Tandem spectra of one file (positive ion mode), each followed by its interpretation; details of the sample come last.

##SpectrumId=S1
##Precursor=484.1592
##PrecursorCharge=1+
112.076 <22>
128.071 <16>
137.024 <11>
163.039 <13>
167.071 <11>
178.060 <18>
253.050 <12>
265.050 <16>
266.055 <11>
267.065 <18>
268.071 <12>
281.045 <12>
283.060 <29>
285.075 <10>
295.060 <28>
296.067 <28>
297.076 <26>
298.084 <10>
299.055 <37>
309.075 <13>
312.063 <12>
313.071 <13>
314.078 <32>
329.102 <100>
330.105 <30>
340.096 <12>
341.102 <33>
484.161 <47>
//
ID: Main product ions: 341.102 C19H17O6+, 329.102 C18H17O6+, 299.055 C16H11O6+, 297.076 C17H13O5+, 295.060 C17H11O5+, 283.060 C16H11O5+. [M+H]+ of C25H25NO9; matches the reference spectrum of C(=C1Oc2cc(OCC(=O)N3CCCC3C(=O)O)ccc2C1=O)c1ccc(OC)c(OC)c1OC. tR 4.8 min.

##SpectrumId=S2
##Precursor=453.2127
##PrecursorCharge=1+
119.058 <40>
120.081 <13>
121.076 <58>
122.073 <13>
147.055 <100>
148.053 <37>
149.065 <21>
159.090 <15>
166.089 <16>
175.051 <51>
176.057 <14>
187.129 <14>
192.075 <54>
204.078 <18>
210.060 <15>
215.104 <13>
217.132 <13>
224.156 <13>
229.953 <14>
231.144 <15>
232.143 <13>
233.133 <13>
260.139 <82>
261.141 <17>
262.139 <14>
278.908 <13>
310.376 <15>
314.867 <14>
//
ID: Assigned ions: 260.139 C14H18N3O2+, 147.055 C8H7N2O+, 121.076 C7H9N2+. Level 3: C24H28N4O5 | [M+H]+ | CCC(C)C(NC(=O)N1CC(=O)Nc2ccccc21)C(=O)NC(Cc1ccccc1)C(=O)O or isomer Alternative with the same formula: CC(C)CC(NC(=O)N1CC(=O)Nc2ccccc21)C(=O)NC(Cc1ccccc1)C(=O)O. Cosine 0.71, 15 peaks. tR 4.6 min.

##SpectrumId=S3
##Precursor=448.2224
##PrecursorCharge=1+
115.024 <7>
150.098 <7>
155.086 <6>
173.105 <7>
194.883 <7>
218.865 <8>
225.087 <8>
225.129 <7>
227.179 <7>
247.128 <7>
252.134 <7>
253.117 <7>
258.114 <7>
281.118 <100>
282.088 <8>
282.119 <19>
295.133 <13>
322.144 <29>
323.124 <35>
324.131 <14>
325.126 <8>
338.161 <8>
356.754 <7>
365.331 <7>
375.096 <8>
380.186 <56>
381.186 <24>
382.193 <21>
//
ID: Main product ions: 380.186 C23H26NO4+, 322.144 C20H20NO3+, 281.118 C18H17O3+. Level 3: C26H29N3O4 | [M+H]+ | Cc1c(CCC(=O)NCCCn2ccnc2)c(=O)oc2c(C)c3oc4c(c3cc12)CCCC4 or isomer. Belongs to Phenylpropanoids and polyketides / Coumarins and derivatives. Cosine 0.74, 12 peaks. tR 4.6 min.

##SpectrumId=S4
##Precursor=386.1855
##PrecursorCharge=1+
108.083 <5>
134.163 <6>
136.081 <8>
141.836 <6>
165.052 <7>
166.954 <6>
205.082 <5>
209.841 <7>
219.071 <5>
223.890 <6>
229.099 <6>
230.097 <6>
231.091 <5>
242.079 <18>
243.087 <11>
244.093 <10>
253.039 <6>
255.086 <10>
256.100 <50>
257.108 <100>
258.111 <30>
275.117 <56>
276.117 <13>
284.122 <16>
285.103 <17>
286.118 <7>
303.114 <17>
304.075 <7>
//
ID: Main product ions: 303.114 C19H15N2O2+, 285.103 C19H13N2O+, 284.122 C19H14N3+, 276.117 C17H14N3O+, 275.117 C18H15N2O+, 257.108 C18H13N2+. Likely formula C24H23N3O2 ([M+H]+, ion C24H24N3O2+). tR 5.6 min.
Ranked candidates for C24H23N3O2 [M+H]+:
  0.36 Cc1ccc(-c2[nH]c(C(=O)NCC3CCCO3)cc3c4ccccc4nc2-3)cc1
  0.32 Cc1ccccc1-c1[nH]c(C(=O)NCC2CCCO2)cc2c3ccccc3nc1-2
  0.05 Cc1ccccc1-c1nc(C(=O)NCC2CCCO2)cc2c1[nH]c1ccccc12
  0.04 Cc1ccc(-c2nc(C(=O)NCC3CCCO3)cc3c2[nH]c2ccccc23)cc1
  0.23 something else

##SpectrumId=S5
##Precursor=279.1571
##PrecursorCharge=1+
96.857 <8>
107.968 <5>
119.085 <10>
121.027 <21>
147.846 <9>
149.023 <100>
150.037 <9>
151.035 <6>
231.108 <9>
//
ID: Fragment formulas: 149.023 C8H5O3+, 121.027 C7H5O2+, 119.085 C9H11+. Likely formula C16H22O4 ([M+H]+, ion C16H23O4+). tR 6.3 min.
Ranked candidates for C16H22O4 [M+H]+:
  0.43 Dibutyl phthalate, CCCCOC(=O)c1ccccc1C(=O)OCCCC
  0.06 Diisobutyl phthalate, CC(C)COC(=O)c1ccccc1C(=O)OCC(C)C
  0.51 something else

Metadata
Acquired on: maXis
Material: natural product library compound MLS001146619
Method: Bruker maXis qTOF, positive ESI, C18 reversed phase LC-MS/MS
Run type: standard
Project: NIH Natural Products Library
